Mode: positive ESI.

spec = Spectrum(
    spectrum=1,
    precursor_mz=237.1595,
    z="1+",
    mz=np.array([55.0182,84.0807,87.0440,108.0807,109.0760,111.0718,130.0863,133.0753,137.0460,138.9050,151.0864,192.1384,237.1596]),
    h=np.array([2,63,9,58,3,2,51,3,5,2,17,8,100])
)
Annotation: Ion formula C13H21N2O2+; adduct and structure open. Class: Carboxylic acids and derivatives. tR 2.7 min.

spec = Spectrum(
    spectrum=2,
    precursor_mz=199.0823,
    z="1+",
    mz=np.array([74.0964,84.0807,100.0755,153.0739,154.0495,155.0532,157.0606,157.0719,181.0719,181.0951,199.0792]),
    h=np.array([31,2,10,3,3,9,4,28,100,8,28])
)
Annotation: Ion C7H11N4O3+, likely [M+H]+ of C7H10N4O3; structure open. Class: Organonitrogen compounds. tR 2.8 min.
Structure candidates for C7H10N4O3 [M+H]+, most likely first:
  5-Acetylamino-6-amino-3-methyluracil, CC(=O)Nc1c(N)[nH]c(=O)n(C)c1=O: 0.30
  6-amino-5[N-methylformylamino]-1-methyluracil, CC(=O)Nc1c(O)nc(=O)n(C)c1N: 0.05
  2-hydroxy-1,7-dimethyl-3,9-dihydro-2H-purine-6,8-dione, CN1C(=O)c2c([nH]c(=O)n2C)NC1O: 0.04
  not listed: 0.61

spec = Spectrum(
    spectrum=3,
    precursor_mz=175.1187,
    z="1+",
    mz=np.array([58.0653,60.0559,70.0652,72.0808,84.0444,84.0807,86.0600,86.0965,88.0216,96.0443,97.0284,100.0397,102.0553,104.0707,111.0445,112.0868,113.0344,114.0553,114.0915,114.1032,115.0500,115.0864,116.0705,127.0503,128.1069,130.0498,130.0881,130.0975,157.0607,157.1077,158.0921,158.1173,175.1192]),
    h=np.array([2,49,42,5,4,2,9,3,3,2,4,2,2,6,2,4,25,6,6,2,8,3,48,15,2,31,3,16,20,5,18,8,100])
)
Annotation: C6H14N4O2, [M+H]+: Arginine or an isomer (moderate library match). N=C(N)NCCCC(N)C(=O)O. Compound class: Organic acids and derivatives / Carboxylic acids and derivatives. tR 2.8 min.

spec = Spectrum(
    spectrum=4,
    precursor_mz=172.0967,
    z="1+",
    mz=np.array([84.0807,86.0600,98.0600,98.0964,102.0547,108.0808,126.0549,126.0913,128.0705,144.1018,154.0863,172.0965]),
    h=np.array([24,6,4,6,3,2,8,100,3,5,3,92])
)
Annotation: Ion formula C8H14NO3+; adduct and structure open. Class: Carboxylic acids and derivatives. tR 2.8 min.

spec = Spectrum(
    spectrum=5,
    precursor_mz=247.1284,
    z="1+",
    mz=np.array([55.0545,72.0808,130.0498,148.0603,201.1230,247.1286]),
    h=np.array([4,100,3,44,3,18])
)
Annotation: [M+H]+, C10H18N2O5, CC(C)C(N)C(=O)NC(CCC(=O)O)C(=O)O, Val-Glu [level 2]. tR 2.8 min.

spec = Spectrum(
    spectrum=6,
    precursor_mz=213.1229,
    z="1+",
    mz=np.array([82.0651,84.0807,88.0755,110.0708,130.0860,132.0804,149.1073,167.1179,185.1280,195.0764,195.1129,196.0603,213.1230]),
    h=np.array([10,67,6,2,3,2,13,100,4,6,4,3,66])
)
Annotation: Ion C10H17N2O3+, likely [M+H]+ of C10H16N2O3; structure open. Class: Carboxylic acids and derivatives. tR 2.8 min.

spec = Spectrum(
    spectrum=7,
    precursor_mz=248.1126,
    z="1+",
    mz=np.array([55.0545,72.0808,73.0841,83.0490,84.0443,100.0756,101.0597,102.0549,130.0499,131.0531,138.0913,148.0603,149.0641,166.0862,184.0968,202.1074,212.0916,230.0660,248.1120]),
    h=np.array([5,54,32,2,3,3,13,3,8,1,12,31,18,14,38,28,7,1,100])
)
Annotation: Ion C10H18NO6+, likely [M+H]+ of C10H17NO6; structure open. Class: Carboxylic acids and derivatives. tR 2.8 min.

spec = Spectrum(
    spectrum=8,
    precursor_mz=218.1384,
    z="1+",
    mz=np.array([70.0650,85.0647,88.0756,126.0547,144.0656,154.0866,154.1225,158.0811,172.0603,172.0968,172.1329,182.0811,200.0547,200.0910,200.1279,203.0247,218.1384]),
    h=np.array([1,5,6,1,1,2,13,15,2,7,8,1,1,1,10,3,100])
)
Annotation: Ion formula C10H20NO4+; adduct and structure open. tR 2.8 min.

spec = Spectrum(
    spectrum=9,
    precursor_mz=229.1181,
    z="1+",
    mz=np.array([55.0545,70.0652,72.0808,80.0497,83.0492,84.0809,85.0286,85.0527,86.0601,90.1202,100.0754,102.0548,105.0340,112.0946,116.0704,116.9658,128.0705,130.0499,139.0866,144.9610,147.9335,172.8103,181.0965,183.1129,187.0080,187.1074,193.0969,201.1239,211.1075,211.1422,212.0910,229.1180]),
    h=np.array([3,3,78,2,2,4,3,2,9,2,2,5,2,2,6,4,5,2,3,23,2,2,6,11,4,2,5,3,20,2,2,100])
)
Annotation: Ion formula C10H17N2O4+; adduct and structure open. Class: Carboxylic acids and derivatives. tR 2.8 min.

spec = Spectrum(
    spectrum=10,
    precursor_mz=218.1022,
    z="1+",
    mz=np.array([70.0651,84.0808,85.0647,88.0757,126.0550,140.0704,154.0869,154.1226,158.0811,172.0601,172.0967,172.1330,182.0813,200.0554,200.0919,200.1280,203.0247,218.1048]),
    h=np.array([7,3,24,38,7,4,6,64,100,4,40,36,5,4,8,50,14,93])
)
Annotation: Ion C9H16NO5+, likely [M+H]+ of C9H15NO5; structure open. Class: Carboxylic acids and derivatives. tR 2.8 min.
Structure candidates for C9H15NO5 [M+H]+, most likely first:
  CC(=O)CC(C)NC(CC(=O)O)C(=O)O: 0.10
  2-(2-hydroxypiperidin-1-yl)butanedioic acid, O=C(O)CC(C(=O)O)N1CCCCC1O: 0.03
  not listed: 0.87

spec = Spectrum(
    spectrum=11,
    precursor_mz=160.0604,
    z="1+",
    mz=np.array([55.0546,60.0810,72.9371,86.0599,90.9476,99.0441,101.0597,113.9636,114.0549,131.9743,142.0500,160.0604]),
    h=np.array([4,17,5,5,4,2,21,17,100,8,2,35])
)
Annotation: Ion C6H10NO4+, likely [M+H]+ of C6H9NO4; structure open. tR 2.8 min.
Structure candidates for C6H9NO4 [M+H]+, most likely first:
  O=C(O)C1CCC(C(=O)O)N1: 0.35
  CC1(C(=O)O)CC(C(=O)O)N1 (in silico): 0.07
  not listed: 0.58

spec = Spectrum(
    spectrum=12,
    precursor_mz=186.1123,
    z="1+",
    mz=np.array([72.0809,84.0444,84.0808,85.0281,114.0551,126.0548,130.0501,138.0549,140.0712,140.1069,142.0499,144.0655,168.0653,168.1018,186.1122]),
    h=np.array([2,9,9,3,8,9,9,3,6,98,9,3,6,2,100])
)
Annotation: Ion C9H16NO3+, likely [M+H]+ of C9H15NO3; structure open. tR 2.8 min.

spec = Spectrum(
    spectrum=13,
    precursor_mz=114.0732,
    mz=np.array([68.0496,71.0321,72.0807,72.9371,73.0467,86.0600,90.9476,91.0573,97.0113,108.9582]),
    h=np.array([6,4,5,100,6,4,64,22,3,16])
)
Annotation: Unknown. tR 2.9 min.

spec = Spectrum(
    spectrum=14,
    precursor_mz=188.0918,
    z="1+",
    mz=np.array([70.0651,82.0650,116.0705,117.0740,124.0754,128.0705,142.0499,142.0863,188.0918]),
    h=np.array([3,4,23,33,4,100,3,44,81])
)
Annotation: Ion C8H14NO4+, likely [M+H]+ of C8H13NO4; structure open. Class: Carboxylic acids and derivatives. tR 2.9 min.
Structure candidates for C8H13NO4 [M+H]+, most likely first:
  1-(2-carboxyethyl)pyrrolidine-2-carboxylic acid, O=C(O)CCN1CCCC1C(=O)O: 0.45
  6-(carboxymethyl)piperidine-2-carboxylic acid, O=C(O)CC1CCCC(C(=O)O)N1: 0.03
  not listed: 0.52

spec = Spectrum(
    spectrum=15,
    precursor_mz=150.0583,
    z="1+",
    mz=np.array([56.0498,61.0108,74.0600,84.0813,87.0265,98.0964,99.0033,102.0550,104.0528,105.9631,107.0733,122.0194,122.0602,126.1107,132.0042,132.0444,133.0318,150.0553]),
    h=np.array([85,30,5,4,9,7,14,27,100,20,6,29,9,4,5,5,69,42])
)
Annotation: Putatively Methionine (C5H11NO2S, [M+H]+): CSCCC(N)C(=O)O. Class: Carboxylic acids and derivatives. tR 2.9 min.

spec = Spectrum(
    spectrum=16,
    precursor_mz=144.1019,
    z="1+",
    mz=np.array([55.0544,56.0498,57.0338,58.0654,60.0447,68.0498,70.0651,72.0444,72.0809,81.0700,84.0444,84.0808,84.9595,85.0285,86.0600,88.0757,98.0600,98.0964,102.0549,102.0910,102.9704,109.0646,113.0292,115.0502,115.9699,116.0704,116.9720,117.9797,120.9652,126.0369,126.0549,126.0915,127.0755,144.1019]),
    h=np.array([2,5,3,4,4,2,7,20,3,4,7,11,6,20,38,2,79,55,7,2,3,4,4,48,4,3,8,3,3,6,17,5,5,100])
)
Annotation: Ion formula C7H14NO2+; adduct and structure open. tR 2.9 min.

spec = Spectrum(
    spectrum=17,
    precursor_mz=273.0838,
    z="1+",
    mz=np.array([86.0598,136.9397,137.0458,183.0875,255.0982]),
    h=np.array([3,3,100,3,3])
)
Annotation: No confident match or formula. tR 2.9 min.

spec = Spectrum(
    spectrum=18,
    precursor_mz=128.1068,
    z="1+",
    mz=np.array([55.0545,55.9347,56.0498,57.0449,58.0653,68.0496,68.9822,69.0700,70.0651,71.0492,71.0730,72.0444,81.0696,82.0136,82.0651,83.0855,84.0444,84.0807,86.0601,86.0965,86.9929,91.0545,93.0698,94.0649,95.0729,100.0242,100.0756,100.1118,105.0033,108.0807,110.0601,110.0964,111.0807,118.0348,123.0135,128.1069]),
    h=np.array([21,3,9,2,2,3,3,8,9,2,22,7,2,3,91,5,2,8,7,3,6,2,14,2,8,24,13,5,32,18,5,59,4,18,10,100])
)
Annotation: Ion formula C7H14NO+; adduct and structure open. tR 2.9 min.
Structure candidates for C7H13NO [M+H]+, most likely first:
  3-imino-5-methylhexan-2-one, CC(=O)C(=N)CC(C)C: 0.11
  1-(pyrrolidin-1-yl)propan-2-one, CC(=O)CN1CCCC1: 0.03
  not listed: 0.86

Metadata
Organism: Homo sapiens
Treatment: omnivore diet
Method: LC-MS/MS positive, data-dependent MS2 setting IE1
Extract: wet
Material: stool
Project: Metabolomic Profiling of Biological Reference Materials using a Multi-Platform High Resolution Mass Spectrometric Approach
